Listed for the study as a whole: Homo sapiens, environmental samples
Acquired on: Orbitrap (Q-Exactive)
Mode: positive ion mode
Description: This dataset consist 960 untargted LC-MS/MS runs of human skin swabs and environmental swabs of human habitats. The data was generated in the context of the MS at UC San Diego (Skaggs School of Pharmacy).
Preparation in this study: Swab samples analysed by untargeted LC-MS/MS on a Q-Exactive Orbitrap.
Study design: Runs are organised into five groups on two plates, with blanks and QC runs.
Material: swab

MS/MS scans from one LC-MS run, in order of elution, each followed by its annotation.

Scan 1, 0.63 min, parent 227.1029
84.045 / 46 C4H6NO+ (loss of C6H9NO3)
85.048 / 2
86.097 / 4 C5H12N+ (loss of C5H3NO4)
116.071 / 100 C5H10NO2+ (loss of C5H5NO2)
117.074 / 6
181.097 / 15 C9H13N2O2+ (loss of CH2O2)
182.101 / 2
209.092 / 12 C10H13N2O3+ (loss of H2O)
210.095 / 2
227.102 / 31 C10H15N2O4+ (precursor)
Which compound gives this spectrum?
Putatively PyroGlu-Pro (C10H14N2O4, [M+H]+): O=C1CCC(C(=O)N2CCCC2C(=O)O)N1

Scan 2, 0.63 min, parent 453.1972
84.045 / 14 C4H6NO+
86.097 / 3
116.071 / 55 C5H10NO2+
117.074 / 3
120.081 / 3
136.076 / 2
139.039 / 2
166.086 / 3
181.097 / 10 C9H13N2O2+
209.092 / 13 C10H13N2O3+
213.123 / 4 C10H17N2O3+
227.103 / 100 C10H15N2O4+
228.106 / 14
229.154 / 5 C11H21N2O3+
What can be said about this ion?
The ion is C20H29N4O8+. Estimated probability 0.93.

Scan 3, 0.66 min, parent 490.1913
85.029 / 14 C4H5O2+
86.097 / 21 C5H12N+
97.029 / 14 C5H5O2+
116.071 / 12 C5H10NO2+
120.081 / 23 C8H10N+
132.081 / 17 C9H10N+
166.086 / 25 C9H12NO2+
178.086 / 13 C10H12NO2+
244.097 / 21 C14H14NO3+
264.123 / 24 C14H18NO4+
292.118 / 51 C15H18NO5+ (loss of C6H14O7)
310.128 / 100 C15H20NO6+ (loss of C6H12O6)
311.132 / 21
472.181 / 23 C21H30NO11+ (loss of H2O)
Which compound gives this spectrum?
Likely formula C21H31NO12 ([M+H]+, ion C21H32NO12+). Estimated probability 0.96.
Chance of each structure for C21H31NO12 [M+H]+: O=C(O)C(Cc1ccccc1)NCC1(O)OCC(O)C(OC2OC(CO)C(O)C(O)C2O)C1O 0.19; O=C(O)C(Cc1ccccc1)NCC1(O)OC(CO)C(OC2OC(CO)C(O)C(O)C2O)C1O (in silico) 0.05; not listed 0.76

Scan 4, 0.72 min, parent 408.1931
86.097 / 18 C5H12N+
96.046 / 14 C2H7FNO2+
120.082 / 18 C5H11FNO+
127.039 / 12
129.102 / 8 C6H13N2O+
130.052 / 9
136.076 / 25 C8H10NO+
147.078 / 9
166.089 / 8
167.070 / 100 C9H11O3+
168.074 / 12
211.097 / 19 C11H15O4+ (loss of C9H12FN3O)
235.144 / 9
324.155 / 19 C15H22N3O5+ (loss of C5H5F)
Annotation?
Best formula C20H26FN3O5 as [M+H]+; not identified further.

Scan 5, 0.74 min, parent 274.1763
84.045 / 27 C4H6NO+ (loss of C8H18N2O3)
84.081 / 79 C5H10N+ (loss of C7H14N2O4)
86.097 / 100 C5H12N+ (loss of C7H12N2O4)
97.030 / 16
121.966 / 30
129.102 / 61 C6H13N2O+ (loss of C6H11NO3)
130.050 / 23 C5H8NO3+ (loss of C7H16N2O)
132.102 / 21 C6H14NO2+ (loss of C6H10N2O2)
143.118 / 77 C7H15N2O+ (loss of C5H9NO3)
144.066 / 45 C6H10NO3+ (loss of C6H14N2O)
157.134 / 17 C8H17N2O+ (loss of C4H7NO3)
161.092 / 64 C6H13N2O3+ (loss of C6H11NO)
171.113 / 24 C8H15N2O2+ (loss of C4H9NO2)
257.154 / 23
Identity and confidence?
Likely formula C12H23N3O4 ([M+H]+, ion C12H24N3O4+). Estimated probability 0.93.

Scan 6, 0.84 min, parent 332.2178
84.046 / 5
84.082 / 6
86.097 / 100 C5H12N+
87.100 / 6
132.102 / 9 C6H14NO2+
143.120 / 7
149.062 / 9
159.092 / 7 C10H11N2+ (loss of C5H19NO5)
185.165 / 24 C10H21N2O+ (loss of C5H9NO4)
199.180 / 13 C11H23N2O+ (loss of C4H7NO4)
201.123 / 6 C9H17N2O3+ (loss of C6H13NO2)
203.139 / 6 C9H19N2O3+ (loss of C6H11NO2)
213.160 / 9 C11H21N2O2+ (loss of C4H9NO3)
243.138 / 6
What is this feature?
Likely formula C15H29N3O5 ([M+H]+, ion C15H30N3O5+). Estimated probability 0.92.
Chance of each structure for C15H29N3O5 [M+H]+: Leu-Val-Thr, CC(C)CC(N)C(=O)NC(C(=O)NC(C(=O)O)C(C)O)C(C)C 0.09; Val-Leu-Thr, CC(C)CC(NC(=O)C(N)C(C)C)C(=O)NC(C(=O)O)C(C)O 0.05; Ile-Val-Thr, CCC(C)C(N)C(=O)NC(C(=O)NC(C(=O)O)C(C)O)C(C)C 0.04; not listed 0.82

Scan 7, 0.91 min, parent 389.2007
84.045 / 29 C4H6NO+
86.097 / 71 C5H12N+
101.071 / 14 C4H9N2O+
102.055 / 11 C4H8NO2+
129.066 / 19 C5H9N2O2+
132.102 / 18 C6H14NO2+
148.062 / 10 C8H8N2O+•
149.023 / 100 C8H5O3+
167.034 / 13 C8H7O4+
185.168 / 10
240.098 / 17 C10H14N3O4+ (loss of C6H15NO3)
242.150 / 10 C11H20N3O3+ (loss of C5H9NO4)
243.138 / 12 C14H17N3O+•
355.187 / 10
Identity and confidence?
Likely formula C16H28N4O7 ([M+H]+, ion C16H29N4O7+). Estimated probability 0.90.

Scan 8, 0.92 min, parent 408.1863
86.097 / 7
116.071 / 7
118.087 / 7
120.081 / 9
129.104 / 4
136.076 / 8
167.070 / 100 C9H11O3+
168.074 / 11
188.071 / 8 C11H10NO2+
193.086 / 5 C11H13O3+
211.096 / 18 C11H15O4+ (loss of C6H15NO6)
229.107 / 10 C11H17O5+ (loss of C6H13NO5)
273.140 / 4
293.161 / 9 C13H25O7+ (loss of C4H5NO3)
Which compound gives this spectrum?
Likely formula C17H26O10 ([M+NH4]+, ion C17H30NO10+). Estimated probability 0.95.
Chance of each structure for C17H26O10 [M+NH4]+: COc1cc(CC(O)CO)cc(OC)c1OC1OC(CO)C(O)C(O)C1O 0.52; Todatriol glucoside, COc1cc(CC(O)COC2OC(CO)C(O)C(O)C2O)cc(O)c1OC 0.10; COc1cc(CC(O)COC2OC(CO)C(O)C(O)C2O)cc(OC)c1O 0.06; not listed 0.32

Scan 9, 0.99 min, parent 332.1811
86.097 / 100 C5H12N+
87.101 / 7
132.104 / 14
149.060 / 6 C9H9O2+ (loss of C5H17N3O4)
155.082 / 8 C7H11N2O2+ (loss of C7H15NO4)
173.092 / 8 C7H13N2O3+ (loss of C7H13NO3)
185.165 / 8 C10H21N2O+ (loss of C4H5NO5)
187.108 / 45 C8H15N2O3+ (loss of C6H11NO3)
199.180 / 21 C11H23N2O+ (loss of C3H3NO5)
201.087 / 8 C8H13N2O4+ (loss of C6H13NO2)
203.139 / 12 C9H19N2O3+ (loss of C5H7NO3)
215.103 / 13 C9H15N2O4+ (loss of C5H11NO2)
227.175 / 8 C12H23N2O2+ (loss of C2H3NO4)
243.138 / 6
What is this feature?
Likely formula C14H25N3O6 ([M+H]+, ion C14H26N3O6+). Estimated probability 0.95.

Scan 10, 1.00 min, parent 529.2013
85.029 / 21 C4H5O2+
116.072 / 16
130.067 / 13
144.081 / 21 C10H10N+
146.060 / 14 C9H8NO+
156.081 / 19 C11H10N+
188.070 / 60 C11H10NO2+
205.097 / 14 C11H13N2O2+
229.097 / 100 C13H13N2O2+
230.104 / 18
276.123 / 16 C15H18NO4+
332.119 / 20 C10H22NO11+ (loss of C13H11NO)
349.139 / 54 C17H21N2O6+ (loss of C6H12O6)
511.193 / 20 C23H31N2O11+ (loss of H2O)
Best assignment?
Likely formula C23H32N2O12 ([M+H]+, ion C23H33N2O12+). Estimated probability 0.96.

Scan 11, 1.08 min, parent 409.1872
86.097 / 4
118.067 / 2
120.082 / 3
129.104 / 2
136.077 / 5
144.081 / 3
146.060 / 19 C9H8NO+
147.065 / 2
159.094 / 3
170.063 / 1
188.071 / 100 C11H10NO2+
189.074 / 16
205.097 / 29 C11H13N2O2+
206.101 / 5
What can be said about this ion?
The ion is C22H25N4O4+. Estimated probability 0.99.
Chance of each structure for C11H12N2O2 [2M+H]+: Tryptophan, NC(Cc1c[nH]c2ccccc12)C(=O)O 0.30; not listed 0.70

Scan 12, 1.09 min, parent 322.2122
116.071 / 27 C5H10NO2+
120.081 / 10 C8H10N+
129.113 / 8
145.028 / 18 C9H5O2+ (loss of C8H23N3O)
146.165 / 6 C7H20N3+ (loss of C10H8O3)
147.124 / 8
177.055 / 100 C10H9O3+ (loss of C7H19N3)
178.058 / 10
181.097 / 18 C9H13N2O2+ (loss of C8H15NO)
209.092 / 10 C10H13N2O3+ (loss of C7H15N)
234.112 / 4 C13H16NO3+ (loss of C4H12N2)
248.128 / 7 C14H18NO3+ (loss of C3H10N2)
305.157 / 8
322.212 / 43 C17H28N3O3+ (precursor)
What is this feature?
Likely formula C17H27N3O3 ([M+H]+, ion C17H28N3O3+). Estimated probability 0.93.
Chance of each structure for C17H27N3O3 [M+H]+: COc1cc(C=CC(=O)NCCCCNCCCN)ccc1O 0.26; COc1cc(C=CC(=O)NCCCNCCCCN)ccc1O (in silico) 0.05; not listed 0.69

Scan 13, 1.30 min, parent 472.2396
84.046 / 47
86.097 / 94 C5H12N+
102.055 / 39 C4H8NO2+
116.071 / 88 C5H10NO2+
129.068 / 68
147.076 / 37 C5H11N2O3+
215.139 / 33 C10H19N2O3+
240.098 / 100 C10H14N3O4+
242.150 / 22 C11H20N3O3+
258.108 / 95 C10H16N3O5+
311.171 / 24
339.167 / 38 C15H23N4O5+ (loss of C5H11NO3)
345.131 / 69 C14H21N2O8+ (loss of C6H13N3)
357.176 / 28 C15H25N4O6+ (loss of C5H9NO2)
Annotation?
Likely formula C20H33N5O8 ([M+H]+, ion C20H34N5O8+). Estimated probability 0.97.
Chance of each structure for C20H33N5O8 [M+H]+: CC(C)C(NC(=O)C(CCC(N)=O)NC(=O)C(N)CCC(=O)O)C(=O)N1CCCC1C(=O)O (in silico) 0.08; CC(C)C(NC(=O)C(CCC(=O)O)NC(=O)C(N)CCC(N)=O)C(=O)N1CCCC1C(=O)O (in silico) 0.03; not listed 0.89

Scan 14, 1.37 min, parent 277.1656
86.098 / 11
114.103 / 33 C5H12N3+ (loss of C9H9NO2)
115.087 / 7 C5H11N2O+ (loss of C9H10N2O)
116.071 / 5
119.051 / 4
120.081 / 7
129.103 / 6
131.129 / 8 C5H15N4+ (loss of C9H6O2)
147.044 / 100 C9H7O2+ (loss of C5H14N4)
148.048 / 12
149.023 / 15
217.133 / 9 C13H17N2O+ (loss of CH4N2O)
218.121 / 8
260.139 / 16 C14H18N3O2+ (loss of NH3)
Which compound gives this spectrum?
[M+H]+ of C14H20N4O2. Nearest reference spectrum Coumaroyl agmatine, NC(N)=NCCCCNC(=O)C=Cc1ccc(O)cc1; the fit is partial, so an isomer is as likely.

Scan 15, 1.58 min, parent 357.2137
83.061 / 8 C4H7N2+
84.045 / 16 C4H6NO+
86.097 / 47 C5H12N+
116.071 / 100 C5H10NO2+
129.066 / 17 C5H9N2O2+
134.045 / 11 C4H8NO4+
141.066 / 9 C6H9N2O2+
169.133 / 7 C9H17N2O+ (loss of C7H12N2O4)
196.144 / 42 C10H18N3O+ (loss of C6H11NO4)
197.129 / 53 C10H17N2O2+ (loss of C6H12N2O3)
214.155 / 45 C10H20N3O2+ (loss of C6H9NO3)
224.139 / 26 C11H18N3O2+ (loss of C5H11NO3)
242.150 / 23 C11H20N3O3+ (loss of C5H9NO2)
339.203 / 10 C16H27N4O4+ (loss of H2O)
Identity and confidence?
Likely formula C16H28N4O5 ([M+H]+, ion C16H29N4O5+). Estimated probability 0.98.
Chance of each structure for C16H28N4O5 [M+H]+: Gln-Leu-Pro, CC(C)CC(NC(=O)C(N)CCC(N)=O)C(=O)N1CCCC1C(=O)O 0.46; Gln-Ile-Pro, CCC(C)C(NC(=O)C(N)CCC(N)=O)C(=O)N1CCCC1C(=O)O 0.12; not listed 0.42

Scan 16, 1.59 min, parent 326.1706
84.045 / 25 C4H6NO+
86.097 / 48 C5H12N+
89.061 / 11
116.071 / 61 C5H10NO2+
118.087 / 81 C5H12NO2+
181.097 / 100 C9H13N2O2+ (loss of C6H11NO3)
182.101 / 11
185.165 / 35 C10H21N2O+ (loss of C5H3NO4)
209.092 / 71 C10H13N2O3+ (loss of C5H11NO2)
213.124 / 12 C10H17N2O3+ (loss of C5H7NO2)
213.163 / 18
215.139 / 10 C10H19N2O3+ (loss of C5H5NO2)
283.175 / 15
326.172 / 18 C15H24N3O5+ (precursor)
What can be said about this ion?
Likely formula C15H23N3O5 ([M+H]+, ion C15H24N3O5+). Estimated probability 0.96.

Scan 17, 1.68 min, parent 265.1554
86.097 / 5 C5H12N+ (loss of C9H9NO3)
89.108 / 4 C4H13N2+ (loss of C10H8O3)
115.087 / 2
120.081 / 5 C8H10N+ (loss of C6H11NO3)
139.039 / 2
145.028 / 17 C9H5O2+ (loss of C5H16N2O)
146.032 / 2
166.086 / 4
177.055 / 100 C10H9O3+ feruloyl acylium
178.058 / 13
209.117 / 2
248.128 / 8 C14H18NO3+ (loss of NH3)
249.110 / 2
265.155 / 18 C14H21N2O3+ (precursor)
What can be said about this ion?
Feruloylputrescine, COc1cc(C=CC(=O)NCCCCN)ccc1O; C14H20N2O3, [M+H]+. No standard was run. Class: Cinnamic acids and derivatives. Estimated probability 0.98.
Chance of each structure for C14H20N2O3 [M+H]+: Feruloylputrescine, COc1cc(C=CC(=O)NCCCCN)ccc1O 0.98; not listed 0.02

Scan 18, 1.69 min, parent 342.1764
85.029 / 16 C4H5O2+
86.097 / 46
97.029 / 11 C5H5O2+
99.081 / 15 C6H11O+
116.071 / 72
117.091 / 95 C6H13O2+
127.075 / 37 C7H11O2+
129.102 / 14
144.102 / 12
163.096 / 18 C7H15O4+ (loss of C6H13NO5)
164.034 / 93 C8H6NO3+ (loss of C5H22O6)
181.049 / 100 C9H9O4+ (loss of C4H19NO5)
200.139 / 15
201.123 / 30
Which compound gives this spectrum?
The ion is C13H28NO9+. Estimated probability 0.96.

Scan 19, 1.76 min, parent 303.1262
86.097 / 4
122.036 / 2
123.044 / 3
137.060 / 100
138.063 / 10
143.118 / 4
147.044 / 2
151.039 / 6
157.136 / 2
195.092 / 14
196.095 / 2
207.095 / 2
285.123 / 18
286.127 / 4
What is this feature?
Not annotated.

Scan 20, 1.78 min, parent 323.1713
86.097 / 3
112.087 / 8 C5H10N3+
113.071 / 3
129.114 / 11 C5H13N4+ (loss of C10H10O4)
130.098 / 3
145.028 / 16 C9H5O2+ (loss of C6H18N4O2)
147.124 / 6 C5H15N4O+ (loss of C10H8O3)
177.055 / 100 C10H9O3+ (loss of C5H14N4O)
178.058 / 13
246.112 / 4
289.118 / 3
305.161 / 18 C15H21N4O3+ (loss of H2O)
306.166 / 3
323.172 / 59 C15H23N4O4+ (precursor)
Best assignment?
Likely formula C15H22N4O4 ([M+H]+, ion C15H23N4O4+). Class: Cinnamic acids and derivatives. Estimated probability 0.95.
Chance of each structure for C15H22N4O4 [M+H]+: COc1cc(C=CC(=O)NCCC(O)CNC(=N)N)ccc1O (in silico) 0.11; COc1cc(C=CC(=O)NCC(O)CCNC(=N)N)ccc1O (in silico) 0.03; not listed 0.86

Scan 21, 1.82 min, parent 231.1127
102.055 / 3 C4H8NO2+ (loss of C9H7N)
130.065 / 16 C9H8N+ indolylmethyl (quinolinium)
144.081 / 6 C10H10N+ (loss of C3H5NO2)
146.060 / 12 C9H8NO+ (loss of C4H7NO)
154.065 / 6 C11H8N+ (loss of C2H7NO2)
158.096 / 100 C11H12N+ (loss of C2H3NO2)
159.100 / 14
168.081 / 18 C12H10N+ (loss of CH5NO2)
169.084 / 3
188.071 / 32 C11H10NO2+ (loss of C2H5N)
189.074 / 5
214.086 / 32 C13H12NO2+ (loss of NH3)
215.090 / 5
231.113 / 19 C13H15N2O2+ (precursor)
Best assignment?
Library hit: Tetrahydroharman-3-carboxylic acid; C13H14N2O2; [M+H]+; CC1NC(C(=O)O)Cc2c1[nH]c1ccccc21.

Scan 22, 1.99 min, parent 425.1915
86.097 / 15 C5H12N+
116.071 / 45 C5H10NO2+
120.081 / 26 C8H10N+
150.077 / 34
198.091 / 23 C13H12NO+
213.123 / 10 C10H17N2O3+
246.112 / 11 C14H16NO3+ (loss of C6H13NO5)
263.139 / 26 C14H19N2O3+ (loss of C6H10O5)
264.122 / 45
341.149 / 92 C19H21N2O4+ (loss of CH8O4)
342.152 / 23
389.170 / 100 C20H25N2O6+ (loss of 2 H2O)
390.173 / 29
407.180 / 22 C20H27N2O7+ (loss of H2O)
Best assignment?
Likely formula C20H28N2O8 ([M+H]+, ion C20H29N2O8+). Class: Carboxylic acids and derivatives. Estimated probability 0.96.
Chance of each structure for C20H28N2O8 [M+H]+: O=C(CNC(Cc1ccccc1)C(=O)N1CCCC1C(=O)O)C(O)C(O)C(O)CO (in silico) 0.19; O=C(O)C1CCCN1C(=O)C(Cc1ccccc1)NCC1(O)OC(CO)C(O)C1O (in silico) 0.04; not listed 0.77

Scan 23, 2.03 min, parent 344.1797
84.045 / 7 C4H6NO+
86.097 / 100 C5H12N+
87.101 / 8
116.072 / 10
129.102 / 22 C6H13N2O+
132.102 / 59 C6H14NO2+
140.071 / 22 C7H10NO2+
143.118 / 11 C7H15N2O+
181.049 / 11 C9H9O4+ (loss of C6H17N3O2)
182.053 / 9
185.092 / 12 C8H13N2O3+ (loss of C7H13NO3)
187.108 / 10 C8H15N2O3+ (loss of C7H11NO3)
189.123 / 11 C8H17N2O3+ (loss of C7H9NO3)
299.117 / 7
What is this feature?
The ion is C15H26N3O6+. Estimated probability 0.97.

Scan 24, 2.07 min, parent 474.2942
84.045 / 5 C4H6NO+
86.097 / 100 C5H12N+
131.118 / 27 C6H15N2O+
132.102 / 8 C6H14NO2+
187.144 / 8 C9H19N2O2+
197.129 / 5 C10H17N2O2+
208.097 / 6 C11H14NO3+
215.139 / 12 C10H19N2O3+
225.123 / 13 C11H17N2O3+
233.149 / 9 C10H21N2O4+
242.150 / 33 C11H20N3O3+
261.144 / 7 C11H21N2O5+
343.198 / 9 C15H27N4O5+ (loss of C6H13NO2)
456.283 / 6 C21H38N5O6+ (loss of H2O)
What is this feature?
Likely formula C21H39N5O7 ([M+H]+, ion C21H40N5O7+). Estimated probability 0.96.

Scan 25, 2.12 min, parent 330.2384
86.097 / 39 C5H12N+
87.056 / 4
128.107 / 4 C7H14NO+
132.102 / 9 C6H14NO2+ (loss of C10H18N2O2)
149.060 / 4 C9H9O2+ (loss of C7H23N3O2)
171.149 / 100 C9H19N2O+ (loss of C7H13NO3)
172.153 / 11
173.128 / 59 C8H17N2O2+ (loss of C8H15NO2)
185.165 / 18 C10H21N2O+ (loss of C6H11NO3)
199.144 / 45 C10H19N2O2+ (loss of C6H13NO2)
200.148 / 6
201.123 / 11 C9H17N2O3+ (loss of C7H15NO)
213.160 / 7 C11H21N2O2+ (loss of C5H11NO2)
231.170 / 11 C11H23N2O3+ (loss of C5H9NO)
Best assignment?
Likely formula C16H31N3O4 ([M+H]+, ion C16H32N3O4+). Estimated probability 0.93.

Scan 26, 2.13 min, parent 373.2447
83.062 / 9
84.045 / 15 C4H6NO+
86.097 / 100 C5H12N+
129.066 / 24 C5H9N2O2+
130.123 / 11 C7H16NO+
132.102 / 59 C6H14NO2+
177.055 / 9 C10H9O3+ (loss of C7H24N4O2)
196.144 / 47 C10H18N3O+ (loss of C7H15NO4)
197.129 / 45 C10H17N2O2+ (loss of C7H16N2O3)
214.155 / 22 C10H20N3O2+ (loss of C7H13NO3)
215.139 / 15 C10H19N2O3+ (loss of C7H14N2O2)
222.116 / 13
224.139 / 15 C11H18N3O2+ (loss of C6H15NO3)
355.234 / 21 C17H31N4O4+ (loss of H2O)
Which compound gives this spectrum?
Likely formula C17H32N4O5 ([M+H]+, ion C17H33N4O5+). Estimated probability 0.95.
Chance of each structure for C17H32N4O5 [M+H]+: Gln-Leu-Leu, CC(C)CC(NC(=O)C(CC(C)C)NC(=O)C(N)CCC(N)=O)C(=O)O 0.06; Gln-Ile-Leu, CCC(C)C(NC(=O)C(N)CCC(N)=O)C(=O)NC(CC(C)C)C(=O)O 0.04; Gln-Leu-Ile, CCC(C)C(NC(=O)C(CC(C)C)NC(=O)C(N)CCC(N)=O)C(=O)O 0.03; not listed 0.87

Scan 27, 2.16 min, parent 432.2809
85.029 / 62 C4H5O2+
86.097 / 26
89.060 / 100 C4H9O2+
97.029 / 28 C5H5O2+
115.039 / 14 C5H7O3+
123.044 / 18 C7H7O2+
127.039 / 28 C6H7O3+
133.050 / 16 C5H9O4+
133.086 / 74
145.050 / 51 C6H9O4+
151.039 / 25 C8H7O3+
177.112 / 19 C8H17O4+
303.086 / 40
415.254 / 21 C18H39O10+ (loss of NH3)
Which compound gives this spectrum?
The ion is C18H42NO10+. Class: Organooxygen compounds. Estimated probability 0.98.

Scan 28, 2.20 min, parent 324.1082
83.086 / 1
85.029 / 4 C4H5O2+
97.029 / 1
99.044 / 2
109.065 / 1
117.034 / 3
125.096 / 1
127.039 / 2
145.028 / 26 C9H5O2+ (loss of C6H13NO5)
146.032 / 3
177.055 / 100 C10H9O3+ (loss of C5H9NO4)
178.058 / 14
181.049 / 2
307.152 / 3
What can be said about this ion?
The ion is C15H18NO7+. Estimated probability 0.99.

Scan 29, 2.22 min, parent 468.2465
84.045 / 17 C4H6NO+
86.097 / 100 C5H12N+
87.101 / 5
116.071 / 75 C5H10NO2+
129.066 / 17 C5H9N2O2+
129.103 / 5 C6H13N2O+
184.073 / 9
212.103 / 8 C9H14N3O3+
229.155 / 9 C11H21N2O3+
240.098 / 33 C10H14N3O4+
241.102 / 5
303.086 / 5
325.187 / 15 C15H25N4O4+ (loss of C6H9NO3)
353.182 / 12 C16H25N4O5+ (loss of C5H9NO2)
What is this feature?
Likely formula C21H33N5O7 ([M+H]+, ion C21H34N5O7+). Estimated probability 0.94.
Chance of each structure for C21H33N5O7 [M+H]+: CCC(C)C(NC(=O)C(CCC(N)=O)NC(=O)C1CCC(=O)N1)C(=O)N1CCCC1C(=O)O (in silico) 0.19; not listed 0.81

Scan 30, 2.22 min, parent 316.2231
86.097 / 79 C5H12N+
87.100 / 5
99.045 / 4 C5H7O2+
102.092 / 13 C5H12NO+
132.102 / 5 C6H14NO2+ (loss of C9H16N2O2)
137.060 / 5 C8H9O2+ (loss of C7H21N3O2)
149.060 / 3
151.075 / 4
157.134 / 100 C8H17N2O+ (loss of C7H13NO3)
158.137 / 10
185.128 / 28 C9H17N2O2+ (loss of C6H13NO2)
186.132 / 4
265.143 / 5
283.153 / 4
Which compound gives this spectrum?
Likely formula C15H29N3O4 ([M+H]+, ion C15H30N3O4+). Estimated probability 0.96.
Chance of each structure for C15H29N3O4 [M+H]+: Ala-Ile-Ile, CCC(C)C(NC(=O)C(NC(=O)C(C)N)C(C)CC)C(=O)O 0.08; Ala-Ile-Leu, CCC(C)C(NC(=O)C(C)N)C(=O)NC(CC(C)C)C(=O)O 0.06; Ala-Leu-Ile, CCC(C)C(NC(=O)C(CC(C)C)NC(=O)C(C)N)C(=O)O 0.05; Ala-Leu-Leu, CC(C)CC(NC(=O)C(CC(C)C)NC(=O)C(C)N)C(=O)O 0.03; not listed 0.78
